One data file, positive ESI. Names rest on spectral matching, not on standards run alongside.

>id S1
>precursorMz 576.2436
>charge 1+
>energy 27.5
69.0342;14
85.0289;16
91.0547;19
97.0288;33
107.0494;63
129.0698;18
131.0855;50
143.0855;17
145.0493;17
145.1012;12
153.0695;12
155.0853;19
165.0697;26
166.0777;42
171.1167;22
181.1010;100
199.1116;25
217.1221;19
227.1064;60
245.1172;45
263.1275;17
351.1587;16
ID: Likely formula C29H34O11 ([M+NH4]+, ion C29H38NO11+). Estimated probability 0.97.
Annotated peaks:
- m/z 69.0342 C4H5O+
- m/z 85.0289 C4H5O2+
- m/z 91.0547 C7H7+
- m/z 97.0288 C5H5O2+
- m/z 107.0494 C7H7O+
- m/z 129.0698 C10H9+
- m/z 131.0855 C10H11+
- m/z 143.0855 C11H11+
- m/z 145.0493 C6H9O4+
- m/z 145.1012 C11H13+
- m/z 153.0695 C12H9+
- m/z 155.0853 C12H11+
- m/z 165.0697 C13H9+
- m/z 166.0777 C13H10+•
- m/z 171.1167 C13H15+
- m/z 181.1010 C14H13+
- m/z 199.1116 C14H15O+
- m/z 217.1221 C14H17O2+
- m/z 227.1064 C15H15O2+
- m/z 245.1172 C15H17O3+
- m/z 263.1275 C15H19O4+
- m/z 351.1587 C22H23O4+

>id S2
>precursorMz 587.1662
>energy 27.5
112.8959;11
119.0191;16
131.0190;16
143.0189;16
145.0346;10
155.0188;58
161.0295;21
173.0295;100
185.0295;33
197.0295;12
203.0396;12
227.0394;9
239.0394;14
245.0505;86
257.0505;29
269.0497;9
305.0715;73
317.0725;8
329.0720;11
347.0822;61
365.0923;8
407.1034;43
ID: No confident match or formula.

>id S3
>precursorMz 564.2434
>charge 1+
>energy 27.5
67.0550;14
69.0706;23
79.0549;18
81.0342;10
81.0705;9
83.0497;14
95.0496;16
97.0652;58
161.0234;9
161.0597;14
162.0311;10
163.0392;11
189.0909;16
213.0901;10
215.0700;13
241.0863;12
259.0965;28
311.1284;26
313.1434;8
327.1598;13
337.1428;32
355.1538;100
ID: Likely formula C28H34O11 ([M+NH4]+, ion C28H38NO11+). Estimated probability 0.96.
Annotated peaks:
- m/z 67.0550 C5H7+
- m/z 69.0706 C5H9+
- m/z 79.0549 C6H7+
- m/z 81.0342 C5H5O+
- m/z 81.0705 C6H9+
- m/z 83.0497 C5H7O+
- m/z 95.0496 C6H7O+
- m/z 97.0652 C6H9O+
- m/z 161.0234 C9H5O3+
- m/z 161.0597 C10H9O2+
- m/z 162.0311 C9H6O3+•
- m/z 163.0392 C9H7O3+
- m/z 189.0909 C12H13O2+
- m/z 215.0700 C13H11O3+
- m/z 241.0863 C15H13O3+
- m/z 259.0965 C15H15O4+
- m/z 311.1284 C19H19O4+
- m/z 313.1434 C19H21O4+
- m/z 327.1598 C20H23O4+
- m/z 355.1538 C21H23O5+

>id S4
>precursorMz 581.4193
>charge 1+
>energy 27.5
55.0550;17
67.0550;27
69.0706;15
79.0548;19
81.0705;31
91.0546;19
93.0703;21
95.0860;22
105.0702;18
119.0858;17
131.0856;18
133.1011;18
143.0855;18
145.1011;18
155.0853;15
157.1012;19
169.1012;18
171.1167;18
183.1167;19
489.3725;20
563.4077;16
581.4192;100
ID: The ion is C37H57O5+. Estimated probability 0.99.
Annotated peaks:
- m/z 55.0550 C4H7+
- m/z 67.0550 C5H7+
- m/z 69.0706 C5H9+
- m/z 79.0548 C6H7+
- m/z 81.0705 C6H9+
- m/z 91.0546 C7H7+
- m/z 93.0703 C7H9+
- m/z 95.0860 C7H11+
- m/z 105.0702 C8H9+
- m/z 119.0858 C9H11+
- m/z 131.0856 C10H11+
- m/z 133.1011 C10H13+
- m/z 143.0855 C11H11+
- m/z 145.1011 C11H13+
- m/z 155.0853 C12H11+
- m/z 157.1012 C12H13+
- m/z 169.1012 C13H13+
- m/z 171.1167 C13H15+
- m/z 183.1167 C14H15+
- m/z 489.3725 C34H49O2+ (loss of C3H8O3)
- m/z 581.4192 C37H57O5+ (precursor)

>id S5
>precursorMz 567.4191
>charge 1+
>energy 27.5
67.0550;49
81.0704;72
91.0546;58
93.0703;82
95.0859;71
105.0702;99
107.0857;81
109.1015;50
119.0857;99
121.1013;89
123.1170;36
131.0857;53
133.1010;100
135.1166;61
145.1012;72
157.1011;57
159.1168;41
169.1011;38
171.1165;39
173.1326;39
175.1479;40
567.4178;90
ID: Likely formula C40H54O2 ([M+H]+, ion C40H55O2+). Likely class: Prenol lipids. Estimated probability 0.85.
Ranked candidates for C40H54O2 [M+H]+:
- Diatoxanthin, CC(C#CC1=C(C)CC(O)CC1(C)C)=CC=CC(C)=CC=CC=C(C)C=CC=C(C)C=CC1=C(C)CC(O)CC1(C)C, p=0.11
- other, p=0.89
Annotated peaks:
- m/z 67.0550 C5H7+
- m/z 81.0704 C6H9+
- m/z 91.0546 C7H7+
- m/z 93.0703 C7H9+
- m/z 95.0859 C7H11+
- m/z 105.0702 C8H9+
- m/z 107.0857 C8H11+
- m/z 109.1015 C8H13+
- m/z 119.0857 C9H11+
- m/z 121.1013 C9H13+
- m/z 123.1170 C9H15+
- m/z 131.0857 C10H11+
- m/z 133.1010 C10H13+
- m/z 135.1166 C10H15+
- m/z 145.1012 C11H13+
- m/z 157.1011 C12H13+
- m/z 159.1168 C12H15+
- m/z 169.1011 C13H13+
- m/z 171.1165 C13H15+
- m/z 173.1326 C13H17+
- m/z 175.1479 C13H19+
- m/z 567.4178 C40H55O2+ (precursor)

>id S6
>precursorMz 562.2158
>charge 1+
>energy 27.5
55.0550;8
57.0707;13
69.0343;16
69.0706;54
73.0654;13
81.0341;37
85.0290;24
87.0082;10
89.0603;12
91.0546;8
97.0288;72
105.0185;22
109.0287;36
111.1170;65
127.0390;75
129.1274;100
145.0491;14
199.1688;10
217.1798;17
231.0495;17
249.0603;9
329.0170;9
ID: Likely formula C21H36O14S ([M+NH4]+, ion C21H40NO14S+). Estimated probability 0.94.
Annotated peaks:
- m/z 55.0550 C4H7+
- m/z 57.0707 C4H9+
- m/z 69.0343 C4H5O+
- m/z 69.0706 C5H9+
- m/z 73.0654 C4H9O+
- m/z 81.0341 C5H5O+
- m/z 85.0290 C4H5O2+
- m/z 87.0082 C3H3O3+
- m/z 89.0603 C4H9O2+
- m/z 91.0546 C7H7+
- m/z 97.0288 C5H5O2+
- m/z 105.0185 C3H5O4+
- m/z 109.0287 C6H5O2+
- m/z 111.1170 C8H15+
- m/z 127.0390 C6H7O3+
- m/z 129.1274 C8H17O+
- m/z 145.0491 C6H9O4+
- m/z 199.1688 C12H23O2+
- m/z 217.1798 C12H25O3+
- m/z 231.0495 C9H11O7+
- m/z 249.0603 C9H13O8+
- m/z 329.0170 C9H13O11S+

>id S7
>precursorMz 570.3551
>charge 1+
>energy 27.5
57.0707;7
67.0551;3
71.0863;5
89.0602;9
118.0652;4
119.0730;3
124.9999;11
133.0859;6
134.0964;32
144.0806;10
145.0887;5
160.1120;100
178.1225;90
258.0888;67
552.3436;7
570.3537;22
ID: Ion formula probably C30H53NO7P+. Estimated probability 0.56.
Annotated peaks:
- m/z 57.0707 C4H9+
- m/z 71.0863 C5H11+
- m/z 124.9999 C2H6O4P+
- m/z 134.0964 C9H12N+
- m/z 144.0806 C10H10N+
- m/z 160.1120 C11H14N+
- m/z 178.1225 C11H16NO+
- m/z 258.0888 C11H17NO4P+
- m/z 570.3537 C30H53NO7P+ (precursor)

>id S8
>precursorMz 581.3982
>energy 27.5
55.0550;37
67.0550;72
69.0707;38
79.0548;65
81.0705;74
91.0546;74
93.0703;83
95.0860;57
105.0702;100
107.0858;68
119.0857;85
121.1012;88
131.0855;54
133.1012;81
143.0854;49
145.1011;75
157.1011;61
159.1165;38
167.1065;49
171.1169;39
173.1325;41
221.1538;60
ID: Unassigned.

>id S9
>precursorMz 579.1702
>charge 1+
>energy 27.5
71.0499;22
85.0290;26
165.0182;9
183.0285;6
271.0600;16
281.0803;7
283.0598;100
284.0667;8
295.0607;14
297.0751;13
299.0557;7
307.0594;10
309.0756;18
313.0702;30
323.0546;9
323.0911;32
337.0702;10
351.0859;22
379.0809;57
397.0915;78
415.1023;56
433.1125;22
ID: C27H30O14, [M+H]+: isovitexin 2''-O-rhamnoside or an isomer (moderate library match). C1(C)OC(OC2C(c3c(O)cc4oc(-c5ccc(O)cc5)cc(=O)c4c3O)OC(CO)C(O)C2O)C(O)C(O)C1O The isomer Vitexin-2''-O-rhamnoside (CC1OC(OC2C(c3c(O)cc(O)c4c(=O)cc(-c5ccc(O)cc5)oc34)OC(CO)C(O)C2O)C(O)C(O)C1O) fits about as well. Class: Flavonoids.
Annotated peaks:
- m/z 71.0499 C4H7O+
- m/z 85.0290 C4H5O2+
- m/z 165.0182 C8H5O4+
- m/z 183.0285 C8H7O5+
- m/z 271.0600 C15H11O5+
- m/z 281.0803 C17H13O4+
- m/z 283.0598 C16H11O5+
- m/z 295.0607 C17H11O5+
- m/z 309.0756 C18H13O5+
- m/z 313.0702 C17H13O6+
- m/z 323.0911 C19H15O5+
- m/z 337.0702 C19H13O6+
- m/z 351.0859 C20H15O6+
- m/z 397.0915 C21H17O8+
- m/z 415.1023 C21H19O9+
- m/z 433.1125 C21H21O10+

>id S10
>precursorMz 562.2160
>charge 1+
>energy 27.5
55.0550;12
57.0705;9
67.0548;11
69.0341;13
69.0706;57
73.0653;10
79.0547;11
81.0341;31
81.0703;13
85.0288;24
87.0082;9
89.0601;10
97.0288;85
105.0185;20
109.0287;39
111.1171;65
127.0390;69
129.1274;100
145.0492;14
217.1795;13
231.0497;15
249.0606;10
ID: Likely formula C21H36O14S ([M+NH4]+, ion C21H40NO14S+). Estimated probability 0.94.
Annotated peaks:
- m/z 55.0550 C4H7+
- m/z 57.0705 C4H9+
- m/z 67.0548 C5H7+
- m/z 69.0341 C4H5O+
- m/z 69.0706 C5H9+
- m/z 73.0653 C4H9O+
- m/z 79.0547 C6H7+
- m/z 81.0341 C5H5O+
- m/z 81.0703 C6H9+
- m/z 85.0288 C4H5O2+
- m/z 87.0082 C3H3O3+
- m/z 89.0601 C4H9O2+
- m/z 97.0288 C5H5O2+
- m/z 105.0185 C3H5O4+
- m/z 109.0287 C6H5O2+
- m/z 111.1171 C8H15+
- m/z 127.0390 C6H7O3+
- m/z 129.1274 C8H17O+
- m/z 145.0492 C6H9O4+
- m/z 217.1795 C12H25O3+
- m/z 231.0497 C9H11O7+
- m/z 249.0606 C9H13O8+

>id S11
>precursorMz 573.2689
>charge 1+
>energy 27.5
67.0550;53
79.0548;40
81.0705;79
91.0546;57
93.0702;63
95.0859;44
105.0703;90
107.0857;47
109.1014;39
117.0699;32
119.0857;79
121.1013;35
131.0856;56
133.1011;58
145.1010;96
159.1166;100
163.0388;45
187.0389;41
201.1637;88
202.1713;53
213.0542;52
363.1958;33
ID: The ion is C31H41O10+. Estimated probability 0.94.
Annotated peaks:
- m/z 67.0550 C5H7+
- m/z 79.0548 C6H7+
- m/z 81.0705 C6H9+
- m/z 91.0546 C7H7+
- m/z 93.0702 C7H9+
- m/z 95.0859 C7H11+
- m/z 105.0703 C8H9+
- m/z 107.0857 C8H11+
- m/z 109.1014 C8H13+
- m/z 117.0699 C9H9+
- m/z 119.0857 C9H11+
- m/z 121.1013 C9H13+
- m/z 131.0856 C10H11+
- m/z 133.1011 C10H13+
- m/z 145.1010 C11H13+
- m/z 159.1166 C12H15+
- m/z 163.0388 C9H7O3+
- m/z 187.0389 C11H7O3+
- m/z 201.1637 C15H21+
- m/z 202.1713 C15H22+•
- m/z 213.0542 C13H9O3+
- m/z 363.1958 C24H27O3+

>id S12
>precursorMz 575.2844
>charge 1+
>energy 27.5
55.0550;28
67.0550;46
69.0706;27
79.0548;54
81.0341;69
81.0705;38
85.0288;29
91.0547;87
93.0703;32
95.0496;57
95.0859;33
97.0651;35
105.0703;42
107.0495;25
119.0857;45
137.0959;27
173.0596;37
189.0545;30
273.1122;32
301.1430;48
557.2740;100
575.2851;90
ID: The ion is C31H43O10+. Estimated probability 0.99.
Annotated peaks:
- m/z 55.0550 C4H7+
- m/z 67.0550 C5H7+
- m/z 69.0706 C5H9+
- m/z 79.0548 C6H7+
- m/z 81.0341 C5H5O+
- m/z 81.0705 C6H9+
- m/z 85.0288 C4H5O2+
- m/z 91.0547 C7H7+
- m/z 93.0703 C7H9+
- m/z 95.0496 C6H7O+
- m/z 95.0859 C7H11+
- m/z 97.0651 C6H9O+
- m/z 105.0703 C8H9+
- m/z 107.0495 C7H7O+
- m/z 119.0857 C9H11+
- m/z 137.0959 C9H13O+
- m/z 173.0596 C11H9O2+
- m/z 189.0545 C11H9O3+
- m/z 273.1122 C16H17O4+
- m/z 301.1430 C18H21O4+
- m/z 557.2740 C31H41O9+ (loss of H2O)
- m/z 575.2851 C31H43O10+ (precursor)

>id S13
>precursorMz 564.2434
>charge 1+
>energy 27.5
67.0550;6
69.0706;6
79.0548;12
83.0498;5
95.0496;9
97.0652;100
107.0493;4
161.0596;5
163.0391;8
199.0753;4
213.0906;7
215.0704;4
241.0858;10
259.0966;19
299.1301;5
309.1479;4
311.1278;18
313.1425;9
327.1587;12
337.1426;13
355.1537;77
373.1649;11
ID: Likely formula C28H34O11 ([M+NH4]+, ion C28H38NO11+). Estimated probability 0.97.
Annotated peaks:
- m/z 67.0550 C5H7+
- m/z 69.0706 C5H9+
- m/z 79.0548 C6H7+
- m/z 83.0498 C5H7O+
- m/z 95.0496 C6H7O+
- m/z 97.0652 C6H9O+
- m/z 107.0493 C7H7O+
- m/z 161.0596 C10H9O2+
- m/z 163.0391 C9H7O3+
- m/z 199.0753 C13H11O2+
- m/z 213.0906 C14H13O2+
- m/z 215.0704 C13H11O3+
- m/z 241.0858 C15H13O3+
- m/z 259.0966 C15H15O4+
- m/z 311.1278 C19H19O4+
- m/z 327.1587 C20H23O4+
- m/z 355.1537 C21H23O5+
- m/z 373.1649 C21H25O6+

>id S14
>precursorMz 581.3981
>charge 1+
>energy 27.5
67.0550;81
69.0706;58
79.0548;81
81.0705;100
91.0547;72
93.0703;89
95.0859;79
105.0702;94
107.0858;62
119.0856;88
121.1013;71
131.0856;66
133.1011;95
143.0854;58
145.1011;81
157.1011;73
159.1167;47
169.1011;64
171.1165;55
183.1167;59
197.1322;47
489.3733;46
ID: Likely formula C40H52O3 ([M+H]+, ion C40H53O3+). Estimated probability 0.74.
Annotated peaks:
- m/z 67.0550 C5H7+
- m/z 69.0706 C5H9+
- m/z 79.0548 C6H7+
- m/z 81.0705 C6H9+
- m/z 91.0547 C7H7+
- m/z 93.0703 C7H9+
- m/z 95.0859 C7H11+
- m/z 105.0702 C8H9+
- m/z 107.0858 C8H11+
- m/z 119.0856 C9H11+
- m/z 121.1013 C9H13+
- m/z 131.0856 C10H11+
- m/z 133.1011 C10H13+
- m/z 143.0854 C11H11+
- m/z 145.1011 C11H13+
- m/z 157.1011 C12H13+
- m/z 159.1167 C12H15+
- m/z 169.1011 C13H13+
- m/z 171.1165 C13H15+
- m/z 183.1167 C14H15+
- m/z 197.1322 C15H17+
- m/z 489.3733 C34H49O2+ (loss of C6H4O)

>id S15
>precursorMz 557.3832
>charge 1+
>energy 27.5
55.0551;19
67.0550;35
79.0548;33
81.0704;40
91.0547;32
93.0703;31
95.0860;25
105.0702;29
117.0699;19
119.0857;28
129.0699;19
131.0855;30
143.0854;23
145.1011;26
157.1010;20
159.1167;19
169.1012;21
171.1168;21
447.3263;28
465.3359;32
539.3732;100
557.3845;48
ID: The ion is C34H53O6+. Estimated probability 1.00.
Annotated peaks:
- m/z 55.0551 C4H7+
- m/z 67.0550 C5H7+
- m/z 79.0548 C6H7+
- m/z 81.0704 C6H9+
- m/z 91.0547 C7H7+
- m/z 93.0703 C7H9+
- m/z 95.0860 C7H11+
- m/z 105.0702 C8H9+
- m/z 117.0699 C9H9+
- m/z 119.0857 C9H11+
- m/z 129.0699 C10H9+
- m/z 131.0855 C10H11+
- m/z 143.0854 C11H11+
- m/z 145.1011 C11H13+
- m/z 157.1010 C12H13+
- m/z 159.1167 C12H15+
- m/z 169.1012 C13H13+
- m/z 171.1168 C13H15+
- m/z 447.3263 C31H43O2+
- m/z 465.3359 C31H45O3+ (loss of C3H8O3)
- m/z 539.3732 C34H51O5+ (loss of H2O)
- m/z 557.3845 C34H53O6+ (precursor)

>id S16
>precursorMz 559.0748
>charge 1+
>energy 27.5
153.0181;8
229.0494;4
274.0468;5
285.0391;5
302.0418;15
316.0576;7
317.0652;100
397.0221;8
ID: Likely formula C22H22O15S ([M+H]+, ion C22H23O15S+). Likely class: Flavonoids. Estimated probability 0.84.
Annotated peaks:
- m/z 153.0181 C7H5O4+
- m/z 285.0391 C15H9O6+
- m/z 302.0418 C15H10O7+•
- m/z 317.0652 C16H13O7+
- m/z 397.0221 C16H13O10S+

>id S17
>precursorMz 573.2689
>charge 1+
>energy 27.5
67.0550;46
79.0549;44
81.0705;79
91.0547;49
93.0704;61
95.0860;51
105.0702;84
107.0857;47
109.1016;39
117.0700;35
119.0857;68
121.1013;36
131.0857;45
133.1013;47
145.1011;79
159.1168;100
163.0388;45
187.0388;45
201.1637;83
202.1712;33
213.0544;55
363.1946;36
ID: The ion is C31H41O10+. Estimated probability 0.94.
Annotated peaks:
- m/z 67.0550 C5H7+
- m/z 79.0549 C6H7+
- m/z 81.0705 C6H9+
- m/z 91.0547 C7H7+
- m/z 93.0704 C7H9+
- m/z 95.0860 C7H11+
- m/z 105.0702 C8H9+
- m/z 107.0857 C8H11+
- m/z 109.1016 C8H13+
- m/z 117.0700 C9H9+
- m/z 119.0857 C9H11+
- m/z 121.1013 C9H13+
- m/z 131.0857 C10H11+
- m/z 133.1013 C10H13+
- m/z 145.1011 C11H13+
- m/z 159.1168 C12H15+
- m/z 163.0388 C9H7O3+
- m/z 187.0388 C11H7O3+
- m/z 201.1637 C15H21+
- m/z 202.1712 C15H22+•
- m/z 213.0544 C13H9O3+

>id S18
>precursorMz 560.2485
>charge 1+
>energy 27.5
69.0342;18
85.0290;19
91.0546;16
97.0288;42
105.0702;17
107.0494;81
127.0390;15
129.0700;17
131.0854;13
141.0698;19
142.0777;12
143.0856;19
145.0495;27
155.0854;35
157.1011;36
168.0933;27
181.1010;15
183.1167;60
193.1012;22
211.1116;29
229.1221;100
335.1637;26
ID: Likely formula C29H34O10 ([M+NH4]+, ion C29H38NO10+). Estimated probability 1.00.
Ranked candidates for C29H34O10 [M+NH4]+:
- C=C1C(=O)OC2C1CCC(=C)C1CC(OC3OC(CO)C(O)C(OC(=O)Cc4ccc(O)cc4)C3O)C(=C)C12, p=0.48
- other, p=0.52
Annotated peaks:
- m/z 69.0342 C4H5O+
- m/z 85.0290 C4H5O2+
- m/z 91.0546 C7H7+
- m/z 97.0288 C5H5O2+
- m/z 105.0702 C8H9+
- m/z 107.0494 C7H7O+
- m/z 127.0390 C6H7O3+
- m/z 129.0700 C10H9+
- m/z 131.0854 C10H11+
- m/z 141.0698 C11H9+
- m/z 142.0777 C11H10+•
- m/z 143.0856 C11H11+
- m/z 145.0495 C6H9O4+
- m/z 155.0854 C12H11+
- m/z 157.1011 C12H13+
- m/z 168.0933 C13H12+•
- m/z 181.1010 C14H13+
- m/z 183.1167 C14H15+
- m/z 193.1012 C15H13+
- m/z 211.1116 C15H15O+
- m/z 229.1221 C15H17O2+
- m/z 335.1637 C22H23O3+

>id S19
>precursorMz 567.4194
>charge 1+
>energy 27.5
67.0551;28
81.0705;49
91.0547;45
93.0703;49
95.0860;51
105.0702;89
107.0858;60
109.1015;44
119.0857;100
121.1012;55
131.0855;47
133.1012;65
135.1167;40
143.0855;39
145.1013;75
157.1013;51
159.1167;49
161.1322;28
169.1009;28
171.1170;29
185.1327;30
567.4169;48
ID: Likely formula C40H54O2 ([M+H]+, ion C40H55O2+). Likely class: Prenol lipids. Estimated probability 0.85.
Ranked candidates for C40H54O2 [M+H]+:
- Diatoxanthin, CC(C#CC1=C(C)CC(O)CC1(C)C)=CC=CC(C)=CC=CC=C(C)C=CC=C(C)C=CC1=C(C)CC(O)CC1(C)C, p=0.11
- other, p=0.89
Annotated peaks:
- m/z 67.0551 C5H7+
- m/z 81.0705 C6H9+
- m/z 91.0547 C7H7+
- m/z 93.0703 C7H9+
- m/z 95.0860 C7H11+
- m/z 105.0702 C8H9+
- m/z 107.0858 C8H11+
- m/z 109.1015 C8H13+
- m/z 119.0857 C9H11+
- m/z 121.1012 C9H13+
- m/z 131.0855 C10H11+
- m/z 133.1012 C10H13+
- m/z 135.1167 C10H15+
- m/z 143.0855 C11H11+
- m/z 145.1013 C11H13+
- m/z 157.1013 C12H13+
- m/z 159.1167 C12H15+
- m/z 161.1322 C12H17+
- m/z 169.1009 C13H13+
- m/z 171.1170 C13H15+
- m/z 185.1327 C14H17+
- m/z 567.4169 C40H55O2+ (precursor)

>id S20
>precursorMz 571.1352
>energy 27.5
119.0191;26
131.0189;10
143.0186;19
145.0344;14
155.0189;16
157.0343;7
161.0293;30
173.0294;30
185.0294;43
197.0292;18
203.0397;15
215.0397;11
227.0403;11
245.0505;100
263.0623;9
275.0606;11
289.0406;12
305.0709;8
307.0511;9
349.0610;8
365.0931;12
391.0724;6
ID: Unassigned.

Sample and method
Study organism: Oenanthe javanica
Acquired on: Q Exactive
Title: Reference metabolome of Oenanthe javanica, several tissues, redundant spectra removed
